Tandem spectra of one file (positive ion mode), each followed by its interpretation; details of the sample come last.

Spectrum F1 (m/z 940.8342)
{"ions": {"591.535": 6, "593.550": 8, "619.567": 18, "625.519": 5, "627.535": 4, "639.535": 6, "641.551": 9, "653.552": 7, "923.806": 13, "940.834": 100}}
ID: Fragments: 923.806 C60H107O6+, 641.551 C42H73O4+, 619.567 C40H75O4+, 593.550 C38H73O4+. [M+NH4]+ of TG 57:5, C60H106O6 (rule-based lipid annotation). Sum composition; the individual chains are not resolved. Eluted at 638 s.

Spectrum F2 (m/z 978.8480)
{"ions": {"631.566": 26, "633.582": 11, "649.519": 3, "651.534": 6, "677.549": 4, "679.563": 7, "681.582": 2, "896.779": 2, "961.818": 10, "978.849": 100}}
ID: Assigned ions: 633.582 C41H77O4+, 631.566 C41H75O4+. triacylglycerol; TG 60:7; C63H108O6; [M+NH4]+. Eluted at 638 s.

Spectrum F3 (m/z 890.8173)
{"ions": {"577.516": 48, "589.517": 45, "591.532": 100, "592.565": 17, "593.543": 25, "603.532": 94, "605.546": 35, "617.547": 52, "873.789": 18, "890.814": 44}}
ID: The ion is C56H108NO6+. (p = 1.00). Eluted at 637 s.

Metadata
Sample origin: Homo sapiens
Method: QTOF positive mode
Material: white subcutaneous adipose tissue
Study: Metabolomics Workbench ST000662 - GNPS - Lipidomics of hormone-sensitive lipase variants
Tags: Metabolomics Workbench, ST000662, MS analysis
